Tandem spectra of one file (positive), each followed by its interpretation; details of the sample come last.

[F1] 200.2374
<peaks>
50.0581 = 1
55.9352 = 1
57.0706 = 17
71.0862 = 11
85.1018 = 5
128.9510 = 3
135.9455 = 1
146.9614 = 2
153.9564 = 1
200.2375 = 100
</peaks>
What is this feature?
Ion formula C13H30N+; adduct and structure open. Class: Organonitrogen compounds. Retention time: 7.4 min.
Annotated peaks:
  57.0706: C4H9+ (loss of C9H21N)
  71.0862: C5H11+ (loss of C8H19N)
  85.1018: C6H13+ (loss of C7H17N)
  200.2375: C13H30N+ precursor

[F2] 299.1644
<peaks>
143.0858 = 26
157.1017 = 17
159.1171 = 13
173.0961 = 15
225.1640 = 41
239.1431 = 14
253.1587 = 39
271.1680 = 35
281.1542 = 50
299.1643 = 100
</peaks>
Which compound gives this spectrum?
Ion formula C19H23O3+; adduct and structure open. Retention time: 7.6 min.
Annotated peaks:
  143.0858: C11H11+ (loss of C8H12O3)
  157.1017: C12H13+ (loss of C7H10O3)
  159.1171: C12H15+ (loss of C7H8O3)
  173.0961: C12H13O+ (loss of C7H10O2)
  225.1640: C17H21+ (loss of C2H2O3)
  239.1431: C17H19O+ (loss of C2H4O2)
  253.1587: C18H21O+ (loss of CH2O2)
  281.1542: C19H21O2+ (loss of H2O)
  299.1643: C19H23O3+ precursor

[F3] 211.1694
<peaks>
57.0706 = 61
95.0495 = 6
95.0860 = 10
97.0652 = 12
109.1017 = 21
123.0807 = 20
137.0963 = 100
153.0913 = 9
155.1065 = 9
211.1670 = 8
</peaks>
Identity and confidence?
Ion formula C13H23O2+; adduct and structure open. Retention time: 7.7 min.
Annotated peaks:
  57.0706: C4H9+ (loss of C9H14O2)
  95.0495: C6H7O+ (loss of C7H16O)
  95.0860: C7H11+ (loss of C6H12O2)
  97.0652: C6H9O+ (loss of C7H14O)
  109.1017: C8H13+ (loss of C5H10O2)
  123.0807: C8H11O+ (loss of C5H12O)
  137.0963: C9H13O+ (loss of C4H10O)
  153.0913: C9H13O2+ (loss of C4H10)
  155.1065: C9H15O2+ (loss of C4H8)

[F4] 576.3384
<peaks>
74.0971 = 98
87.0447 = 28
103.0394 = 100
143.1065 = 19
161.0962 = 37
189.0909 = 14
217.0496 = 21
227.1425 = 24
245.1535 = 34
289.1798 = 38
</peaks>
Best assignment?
Ion formula C28H50NO11+; adduct and structure open. Retention time: 7.8 min.
Annotated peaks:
  87.0447: C4H7O2+
  103.0394: C4H7O3+
  143.1065: C8H15O2+
  161.0962: C11H13O+
  189.0909: C12H13O2+
  217.0496: C12H9O4+
  245.1535: C16H21O2+
  289.1798: C18H25O3+

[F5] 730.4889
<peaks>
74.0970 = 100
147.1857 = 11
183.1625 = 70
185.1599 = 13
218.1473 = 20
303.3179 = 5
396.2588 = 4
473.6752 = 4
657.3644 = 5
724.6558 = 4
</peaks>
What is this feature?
No annotation. Retention time: 7.8 min.

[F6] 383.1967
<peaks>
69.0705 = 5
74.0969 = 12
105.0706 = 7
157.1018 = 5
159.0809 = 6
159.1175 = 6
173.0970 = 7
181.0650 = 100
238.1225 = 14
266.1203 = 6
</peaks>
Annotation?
C22H27N2O4+; most likely C22H26N2O4 as [M+H]+. No structure assigned. Retention time: 7.9 min.
Annotated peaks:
  69.0705: C5H9+
  74.0969: C4H12N+
  105.0706: C8H9+
  157.1018: C12H13+
  159.0809: C11H11O+
  159.1175: C12H15+
  173.0970: C12H13O+
  181.0650: C13H9O+

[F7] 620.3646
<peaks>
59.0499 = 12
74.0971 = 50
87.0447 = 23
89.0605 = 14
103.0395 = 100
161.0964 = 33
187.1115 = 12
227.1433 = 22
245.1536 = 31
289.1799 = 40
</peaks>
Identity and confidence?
Ion formula C30H54NO12+; adduct and structure open. Class: Benzene and substituted derivatives. Retention time: 7.9 min.
Annotated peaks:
  59.0499: C3H7O+
  87.0447: C4H7O2+
  89.0605: C4H9O2+
  103.0395: C4H7O3+
  161.0964: C11H13O+
  187.1115: C13H15O+
  227.1433: C16H19O+
  245.1536: C16H21O2+
  289.1799: C18H25O3+

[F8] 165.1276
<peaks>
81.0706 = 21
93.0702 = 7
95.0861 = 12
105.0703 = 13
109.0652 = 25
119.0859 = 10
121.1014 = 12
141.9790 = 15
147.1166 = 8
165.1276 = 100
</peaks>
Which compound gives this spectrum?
Ion formula C11H17O+; adduct and structure open. Retention time: 8.0 min.
Annotated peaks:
  81.0706: C6H9+ (loss of C5H8O)
  93.0702: C7H9+ (loss of C4H8O)
  95.0861: C7H11+ (loss of C4H6O)
  105.0703: C8H9+ (loss of C3H8O)
  109.0652: C7H9O+ (loss of C4H8)
  119.0859: C9H11+ (loss of C2H6O)
  121.1014: C9H13+ (loss of C2H4O)
  147.1166: C11H15+ (loss of H2O)
  165.1276: C11H17O+ precursor

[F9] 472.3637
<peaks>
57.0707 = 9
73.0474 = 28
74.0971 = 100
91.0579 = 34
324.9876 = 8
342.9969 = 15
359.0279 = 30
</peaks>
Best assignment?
Unknown. Retention time: 8.1 min.

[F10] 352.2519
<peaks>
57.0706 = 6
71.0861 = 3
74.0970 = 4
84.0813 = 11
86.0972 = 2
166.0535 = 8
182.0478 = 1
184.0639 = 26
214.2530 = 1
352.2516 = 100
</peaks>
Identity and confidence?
Ion formula C17H38NO4S+; adduct and structure open. Retention time: 8.1 min.
Annotated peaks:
  57.0706: C4H9+
  71.0861: C5H11+
  74.0970: C4H12N+
  84.0813: C5H10N+
  86.0972: C5H12N+
  166.0535: C5H12NO3S+ (loss of C12H26O)
  182.0478: C5H12NO4S+ (loss of C12H26)
  184.0639: C5H14NO4S+ (loss of C12H24)
  214.2530: C14H32N+ (loss of C3H6O4S)
  352.2516: C17H38NO4S+ precursor

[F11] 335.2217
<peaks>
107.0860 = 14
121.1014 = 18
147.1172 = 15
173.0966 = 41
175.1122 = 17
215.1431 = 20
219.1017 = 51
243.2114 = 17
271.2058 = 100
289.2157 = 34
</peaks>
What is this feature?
C20H31O4+; most likely C20H30O4 as [M+H]+. No structure assigned. Retention time: 8.2 min.
Annotated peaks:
  107.0860: C8H11+
  121.1014: C9H13+
  147.1172: C11H15+ (loss of C9H16O4)
  173.0966: C12H13O+ (loss of C8H18O3)
  175.1122: C12H15O+ (loss of C8H16O3)
  215.1431: C15H19O+ (loss of C5H12O3)
  219.1017: C13H15O3+ (loss of C7H16O)
  243.2114: C18H27+ (loss of C2H4O4)
  271.2058: C19H27O+ (loss of CH2O2 + H2O)

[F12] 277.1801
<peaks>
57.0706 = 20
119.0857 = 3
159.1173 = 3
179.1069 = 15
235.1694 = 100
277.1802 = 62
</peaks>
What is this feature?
Ion formula C17H25O3+; adduct and structure open. Retention time: 8.4 min.
Annotated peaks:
  57.0706: C4H9+
  179.1069: C11H15O2+ (loss of C6H10O)
  235.1694: C15H23O2+ (loss of C2H2O)
  277.1802: C17H25O3+ precursor

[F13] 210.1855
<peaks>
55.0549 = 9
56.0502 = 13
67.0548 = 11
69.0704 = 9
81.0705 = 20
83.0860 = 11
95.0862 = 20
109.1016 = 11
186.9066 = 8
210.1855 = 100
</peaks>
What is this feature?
Ion formula C13H24NO+; adduct and structure open. Retention time: 8.4 min.
Annotated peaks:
  55.0549: C4H7+ (loss of C9H17NO)
  56.0502: C3H6N+ (loss of C10H18O)
  67.0548: C5H7+ (loss of C8H17NO)
  69.0704: C5H9+ (loss of C8H15NO)
  81.0705: C6H9+ (loss of C7H15NO)
  83.0860: C6H11+ (loss of C7H13NO)
  95.0862: C7H11+ (loss of C6H13NO)
  109.1016: C8H13+ (loss of C5H11NO)
  210.1855: C13H24NO+ precursor
Chance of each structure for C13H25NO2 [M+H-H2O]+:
  13-aminotridec-8-enoic acid, NCCCCC=CCCCCCCC(=O)O (10%)
  other (90%)

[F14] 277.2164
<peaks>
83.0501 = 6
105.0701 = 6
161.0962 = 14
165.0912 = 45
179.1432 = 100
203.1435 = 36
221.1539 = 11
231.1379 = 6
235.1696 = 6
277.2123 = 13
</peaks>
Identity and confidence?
Ion formula C18H29O2+; adduct and structure open. Retention time: 8.4 min.
Annotated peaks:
  83.0501: C5H7O+ (loss of C13H22O)
  105.0701: C8H9+ (loss of C10H20O2)
  161.0962: C11H13O+ (loss of C7H16O)
  165.0912: C10H13O2+ (loss of C8H16)
  179.1432: C12H19O+ (loss of C6H10O)
  203.1435: C14H19O+ (loss of C4H10O)
  221.1539: C14H21O2+ (loss of C4H8)
  235.1696: C15H23O2+ (loss of C3H6)

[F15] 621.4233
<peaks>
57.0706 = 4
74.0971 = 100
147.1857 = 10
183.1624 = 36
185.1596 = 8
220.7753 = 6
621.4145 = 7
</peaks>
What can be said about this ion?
No confident match or formula. Retention time: 8.5 min.

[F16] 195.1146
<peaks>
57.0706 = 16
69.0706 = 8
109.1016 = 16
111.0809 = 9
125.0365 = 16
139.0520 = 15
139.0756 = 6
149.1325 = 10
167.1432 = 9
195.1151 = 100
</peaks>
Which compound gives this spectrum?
C8H20O3P+; most likely C8H19O3P as [M+H]+. No structure assigned. Class: Organic phosphonic acids and derivatives. Retention time: 8.7 min.
Annotated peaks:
  57.0706: C4H9+ (loss of C4H11O3P)
  69.0706: C5H9+ (loss of C3H11O3P)
  109.1016: C8H13+ (loss of H7O3P)
  125.0365: C3H10O3P+ (loss of C5H10)
  139.0520: C4H12O3P+ (loss of C4H8)
  195.1151: C8H20O3P+ precursor
Chance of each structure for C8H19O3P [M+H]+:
  Octylphosphonic acid, CCCCCCCCP(=O)(O)O (26%)
  other (74%)

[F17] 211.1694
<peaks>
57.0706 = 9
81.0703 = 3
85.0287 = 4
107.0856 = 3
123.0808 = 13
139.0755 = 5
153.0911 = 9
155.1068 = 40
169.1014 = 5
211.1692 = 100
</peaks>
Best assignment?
Ion formula C13H23O2+; adduct and structure open. Retention time: 8.7 min.
Annotated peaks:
  57.0706: C4H9+ (loss of C9H14O2)
  81.0703: C6H9+ (loss of C7H14O2)
  85.0287: C4H5O2+ (loss of C9H18)
  107.0856: C8H11+ (loss of C5H12O2)
  123.0808: C8H11O+ (loss of C5H12O)
  139.0755: C8H11O2+ (loss of C5H12)
  153.0911: C9H13O2+ (loss of C4H10)
  155.1068: C9H15O2+ (loss of C4H8)
  211.1692: C13H23O2+ precursor

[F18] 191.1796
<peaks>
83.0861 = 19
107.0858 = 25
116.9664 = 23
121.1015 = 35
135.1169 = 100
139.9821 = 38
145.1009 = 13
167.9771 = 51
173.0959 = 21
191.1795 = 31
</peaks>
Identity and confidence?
Ion formula C14H23+; adduct and structure open. Retention time: 8.7 min.
Annotated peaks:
  83.0861: C6H11+ (loss of C8H12)
  107.0858: C8H11+ (loss of C6H12)
  121.1015: C9H13+ (loss of C5H10)
  135.1169: C10H15+ (loss of C4H8)
  191.1795: C14H23+ precursor

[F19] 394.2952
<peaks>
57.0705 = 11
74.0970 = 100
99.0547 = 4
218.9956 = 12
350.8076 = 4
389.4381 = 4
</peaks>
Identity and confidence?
Ion formula C23H40NO4+; adduct and structure open. Retention time: 8.7 min.
Annotated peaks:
  57.0705: C4H9+
  74.0970: C4H12N+

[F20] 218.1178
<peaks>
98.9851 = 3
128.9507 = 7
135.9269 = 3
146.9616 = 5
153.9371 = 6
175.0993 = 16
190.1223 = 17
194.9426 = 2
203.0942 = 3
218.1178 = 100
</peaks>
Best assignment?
Ion formula C13H16NO2+; adduct and structure open. Retention time: 8.8 min.
Annotated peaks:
  175.0993: C11H13NO+•
  190.1223: C12H16NO+ (loss of CO)
  203.0942: C12H13NO2+•
  218.1178: C13H16NO2+ precursor
Chance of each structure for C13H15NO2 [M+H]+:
  7-methoxy-1,2,4-trimethylindole-3-carbaldehyde, COc1ccc(C)c2c(C=O)c(C)n(C)c12 (6%)
  5-methoxy-1,2,7-trimethylindole-3-carbaldehyde, COc1cc(C)c2c(c1)c(C=O)c(C)n2C (4%)
  other (90%)

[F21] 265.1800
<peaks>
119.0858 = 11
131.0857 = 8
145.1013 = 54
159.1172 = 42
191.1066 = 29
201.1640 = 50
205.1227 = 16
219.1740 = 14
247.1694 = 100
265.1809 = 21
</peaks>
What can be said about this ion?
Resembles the [M+H]+ spectrum of parthenolide (C=C1C(=O)OC2C1CCC(C)=CCCC1(C)OC21, m/z 249.1485); the precursor differs by +CH4. (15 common, 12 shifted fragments) Likely C16H24O3, observed as [M+H]+. The formula is firmer than the structure. Retention time: 8.9 min.
Annotated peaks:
  119.0858: C9H11+ (loss of C7H14O3)
  131.0857: C10H11+ (loss of C6H14O3)
  145.1013: C11H13+ (loss of C5H12O3)
  159.1172: C12H15+ (loss of C4H10O3)
  191.1066: C12H15O2+ (loss of C4H10O)
  201.1640: C15H21+ (loss of CH2O2 + H2O)
  205.1227: C13H17O2+ (loss of C3H8O)
  247.1694: C16H23O2+ (loss of H2O)
  265.1809: C16H25O3+ precursor

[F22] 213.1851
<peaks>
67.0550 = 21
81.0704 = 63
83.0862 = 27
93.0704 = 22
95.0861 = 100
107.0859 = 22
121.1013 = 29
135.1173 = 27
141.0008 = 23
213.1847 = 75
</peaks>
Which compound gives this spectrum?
C13H25O2+; most likely C13H24O2 as [M+H]+. No structure assigned. Retention time: 9.0 min.
Annotated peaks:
  67.0550: C5H7+ (loss of C8H18O2)
  81.0704: C6H9+ (loss of C7H16O2)
  83.0862: C6H11+ (loss of C7H14O2)
  93.0704: C7H9+ (loss of C6H16O2)
  95.0861: C7H11+ (loss of C6H14O2)
  107.0859: C8H11+ (loss of C5H14O2)
  135.1173: C10H15+ (loss of C3H10O2)
  213.1847: C13H25O2+ precursor

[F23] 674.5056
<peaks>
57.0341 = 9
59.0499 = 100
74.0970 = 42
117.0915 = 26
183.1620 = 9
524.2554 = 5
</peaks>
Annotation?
Ion formula C33H72NO12+; adduct and structure open. Class: Organooxygen compounds. Retention time: 9.0 min.
Annotated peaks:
  57.0341: C3H5O+
  59.0499: C3H7O+
  117.0915: C6H13O2+

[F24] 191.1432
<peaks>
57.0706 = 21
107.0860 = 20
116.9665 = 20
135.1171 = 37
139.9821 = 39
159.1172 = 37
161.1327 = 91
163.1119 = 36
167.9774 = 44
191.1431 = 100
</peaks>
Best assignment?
Ion formula C13H19O+; adduct and structure open. Retention time: 9.0 min.
Annotated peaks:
  57.0706: C4H9+ (loss of C9H10O)
  107.0860: C8H11+ (loss of C5H8O)
  135.1171: C10H15+ (loss of C3H4O)
  159.1172: C12H15+ (loss of CH4O)
  161.1327: C12H17+ (loss of CH2O)
  163.1119: C11H15O+ (loss of C2H4)
  191.1431: C13H19O+ precursor

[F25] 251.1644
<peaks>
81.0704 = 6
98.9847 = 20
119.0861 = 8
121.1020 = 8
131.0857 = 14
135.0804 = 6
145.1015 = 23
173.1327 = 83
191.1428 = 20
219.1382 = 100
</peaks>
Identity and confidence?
C15H23O3+; most likely C15H22O3 as [M+H]+. No structure assigned. Retention time: 9.0 min.
Annotated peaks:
  81.0704: C6H9+ (loss of C9H14O3)
  119.0861: C9H11+ (loss of C6H12O3)
  121.1020: C9H13+ (loss of C6H10O3)
  131.0857: C10H11+ (loss of C5H12O3)
  135.0804: C9H11O+ (loss of C6H12O2)
  145.1015: C11H13+ (loss of C4H10O3)
  173.1327: C13H17+ (loss of C2H6O3)
  191.1428: C13H19O+ (loss of C2H4O2)
  219.1382: C14H19O2+ (loss of CH4O)

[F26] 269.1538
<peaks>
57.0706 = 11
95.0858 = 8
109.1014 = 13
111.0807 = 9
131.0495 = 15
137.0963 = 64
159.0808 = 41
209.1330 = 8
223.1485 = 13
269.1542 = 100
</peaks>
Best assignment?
Ion formula C18H21O2+; adduct and structure open. Retention time: 9.1 min.
Annotated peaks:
  57.0706: C4H9+
  95.0858: C7H11+ (loss of C11H10O2)
  109.1014: C8H13+ (loss of C10H8O2)
  111.0807: C7H11O+ (loss of C11H10O)
  131.0495: C9H7O+ (loss of C9H14O)
  137.0963: C9H13O+ (loss of C9H8O)
  159.0808: C11H11O+ (loss of C7H10O)
  209.1330: C16H17+ (loss of C2H4O2)
  223.1485: C17H19+ (loss of CH2O2)
  269.1542: C18H21O2+ precursor

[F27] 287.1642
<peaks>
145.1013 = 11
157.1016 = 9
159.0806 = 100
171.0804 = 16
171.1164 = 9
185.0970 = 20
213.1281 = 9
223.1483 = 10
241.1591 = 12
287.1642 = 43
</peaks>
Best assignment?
Ion formula C18H23O3+; adduct and structure open. Class: Prenol lipids. Retention time: 9.1 min.
Annotated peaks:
  145.1013: C11H13+ (loss of C7H10O3)
  157.1016: C12H13+ (loss of C6H10O3)
  159.0806: C11H11O+ (loss of C7H12O2)
  171.0804: C12H11O+ (loss of C6H12O2)
  171.1164: C13H15+ (loss of C5H8O3)
  185.0970: C13H13O+ (loss of C5H10O2)
  213.1281: C15H17O+ (loss of C3H6O2)
  223.1483: C17H19+ (loss of CH2O2 + H2O)
  241.1591: C17H21O+ (loss of CH2O2)
  287.1642: C18H23O3+ precursor

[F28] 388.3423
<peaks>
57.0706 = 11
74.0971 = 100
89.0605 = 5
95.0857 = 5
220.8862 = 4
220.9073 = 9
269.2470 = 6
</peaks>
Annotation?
Ion formula C22H46NO4+; adduct and structure open. Retention time: 9.1 min.
Annotated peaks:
  57.0706: C4H9+
  95.0857: C7H11+

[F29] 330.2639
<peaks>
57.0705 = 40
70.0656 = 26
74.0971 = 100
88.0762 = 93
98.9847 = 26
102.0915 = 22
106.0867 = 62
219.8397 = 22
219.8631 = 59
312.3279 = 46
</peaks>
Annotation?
Ion formula C18H36NO4+; adduct and structure open. Retention time: 9.1 min.
Annotated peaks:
  57.0705: C4H9+
  70.0656: C4H8N+
  74.0971: C4H12N+
  88.0762: C4H10NO+
  102.0915: C5H12NO+
  106.0867: C4H12NO2+

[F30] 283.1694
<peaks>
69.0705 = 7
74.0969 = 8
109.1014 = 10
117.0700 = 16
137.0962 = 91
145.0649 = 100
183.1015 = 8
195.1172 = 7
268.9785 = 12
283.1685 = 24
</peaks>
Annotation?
Ion formula C19H23O2+; adduct and structure open. Retention time: 9.2 min.
Annotated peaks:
  69.0705: C5H9+
  109.1014: C8H13+ (loss of C11H10O2)
  117.0700: C9H9+ (loss of C10H14O2)
  137.0962: C9H13O+ (loss of C10H10O)
  145.0649: C10H9O+ (loss of C9H14O)
  195.1172: C15H15+ (loss of C4H8O2)
  283.1685: C19H23O2+ precursor

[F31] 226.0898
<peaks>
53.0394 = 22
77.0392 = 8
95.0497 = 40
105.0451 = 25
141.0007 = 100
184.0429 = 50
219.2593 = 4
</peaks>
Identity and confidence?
C11H16NO2S+; most likely C11H15NO2S as [M+H]+. No structure assigned. Class: Benzene and substituted derivatives. Retention time: 9.3 min.
Annotated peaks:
  53.0394: C4H5+ (loss of C7H11NO2S)
  77.0392: C6H5+ (loss of C5H11NO2S)
  95.0497: C6H7O+ (loss of C5H9NOS)
  141.0007: C6H5O2S+ (loss of C5H11N)
  184.0429: C8H10NO2S+ (loss of C3H6)
Chance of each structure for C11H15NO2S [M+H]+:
  N-pent-4-en-2-ylbenzenesulfonamide, C=CCC(C)NS(=O)(=O)c1ccccc1 (19%)
  other (81%)

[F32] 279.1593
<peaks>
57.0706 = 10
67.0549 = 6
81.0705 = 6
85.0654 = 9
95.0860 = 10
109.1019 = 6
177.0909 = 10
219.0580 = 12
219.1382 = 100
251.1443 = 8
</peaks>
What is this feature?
Ion formula C16H23O4+; adduct and structure open. Retention time: 9.3 min.
Annotated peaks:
  57.0706: C4H9+
  67.0549: C5H7+
  81.0705: C6H9+ (loss of C10H14O4)
  85.0654: C5H9O+ (loss of C11H14O3)
  95.0860: C7H11+ (loss of C9H12O4)
  109.1019: C8H13+ (loss of C8H10O4)
  177.0909: C11H13O2+ (loss of C5H10O2)
  219.1382: C14H19O2+ (loss of C2H4O2)

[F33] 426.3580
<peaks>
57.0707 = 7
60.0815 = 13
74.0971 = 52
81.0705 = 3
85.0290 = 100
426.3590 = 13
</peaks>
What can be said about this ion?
Ion formula C25H48NO4+; adduct and structure open. Class: Fatty Acyls. Retention time: 9.5 min.
Annotated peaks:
  57.0707: C4H9+
  60.0815: C3H10N+
  74.0971: C4H12N+
  85.0290: C4H5O2+
  426.3590: C25H48NO4+ precursor

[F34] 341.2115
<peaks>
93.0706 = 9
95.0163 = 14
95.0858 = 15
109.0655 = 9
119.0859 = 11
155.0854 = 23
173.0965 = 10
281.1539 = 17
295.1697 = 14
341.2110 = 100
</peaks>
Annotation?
Ion formula C22H29O3+; adduct and structure open. Retention time: 9.5 min.
Annotated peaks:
  93.0706: C7H9+
  95.0858: C7H11+
  109.0655: C7H9O+
  119.0859: C9H11+
  155.0854: C12H11+ (loss of C10H18O3)
  173.0965: C12H13O+ (loss of C10H16O2)
  281.1539: C19H21O2+ (loss of C3H8O)
  295.1697: C20H23O2+ (loss of C2H6O)
  341.2110: C22H29O3+ precursor

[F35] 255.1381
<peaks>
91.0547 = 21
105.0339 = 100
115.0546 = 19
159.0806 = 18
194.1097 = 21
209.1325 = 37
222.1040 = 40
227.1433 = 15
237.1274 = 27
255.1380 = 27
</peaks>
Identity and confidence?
Ion formula C17H19O2+; adduct and structure open. Retention time: 9.5 min.
Annotated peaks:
  91.0547: C7H7+ (loss of C10H12O2)
  105.0339: C7H5O+ (loss of C10H14O)
  115.0546: C9H7+ (loss of C8H12O2)
  159.0806: C11H11O+ (loss of C6H8O)
  194.1097: C15H14+•
  209.1325: C16H17+ (loss of CH2O2)
  222.1040: C16H14O+•
  227.1433: C16H19O+ (loss of CO)
  237.1274: C17H17O+ (loss of H2O)
  255.1380: C17H19O2+ precursor

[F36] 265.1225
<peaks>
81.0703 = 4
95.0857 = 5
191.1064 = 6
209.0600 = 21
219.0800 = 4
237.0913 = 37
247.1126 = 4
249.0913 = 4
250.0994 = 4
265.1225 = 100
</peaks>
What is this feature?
Ion formula C18H17O2+; adduct and structure open. Retention time: 9.5 min.
Annotated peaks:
  81.0703: C6H9+ (loss of C12H8O2)
  95.0857: C7H11+ (loss of C11H6O2)
  209.0600: C14H9O2+ (loss of C4H8)
  237.0913: C16H13O2+ (loss of C2H4)
  247.1126: C18H15O+ (loss of H2O)
  249.0913: C17H13O2+ (loss of CH4)
  250.0994: C17H14O2+•
  265.1225: C18H17O2+ precursor

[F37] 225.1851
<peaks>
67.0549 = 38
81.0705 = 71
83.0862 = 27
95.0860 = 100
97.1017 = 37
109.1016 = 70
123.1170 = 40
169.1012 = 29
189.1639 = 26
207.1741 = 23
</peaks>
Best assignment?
Ion formula C14H25O2+; adduct and structure open. Retention time: 9.6 min.
Annotated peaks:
  67.0549: C5H7+ (loss of C9H18O2)
  81.0705: C6H9+ (loss of C8H16O2)
  83.0862: C6H11+ (loss of C8H14O2)
  95.0860: C7H11+ (loss of C7H14O2)
  97.1017: C7H13+ (loss of C7H12O2)
  109.1016: C8H13+ (loss of C6H12O2)
  123.1170: C9H15+ (loss of C5H10O2)
  189.1639: C14H21+ (loss of 2 H2O)
  207.1741: C14H23O+ (loss of H2O)

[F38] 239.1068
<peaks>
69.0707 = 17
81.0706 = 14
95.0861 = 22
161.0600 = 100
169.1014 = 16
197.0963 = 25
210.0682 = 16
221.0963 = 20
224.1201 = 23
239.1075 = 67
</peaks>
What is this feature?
Ion formula C16H15O2+; adduct and structure open. Retention time: 9.6 min.
Annotated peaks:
  69.0707: C5H9+ (loss of C11H6O2)
  81.0706: C6H9+ (loss of C10H6O2)
  161.0600: C10H9O2+ (loss of C6H6)
  169.1014: C13H13+ (loss of C3H2O2)
  197.0963: C14H13O+ (loss of C2H2O)
  210.0682: C14H10O2+•
  221.0963: C16H13O+ (loss of H2O)
  239.1075: C16H15O2+ precursor

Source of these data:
Source given for the study: environmental samples
MS platform: Q Exactive HF
Preparation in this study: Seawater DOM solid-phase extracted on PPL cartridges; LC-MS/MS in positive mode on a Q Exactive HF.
Extract: PPL solid-phase extraction
Material: seawater dissolved organic matter
Setting: incubation experiment E3
Method: LC-MS/MS positive mode, Q Exactive HF
Data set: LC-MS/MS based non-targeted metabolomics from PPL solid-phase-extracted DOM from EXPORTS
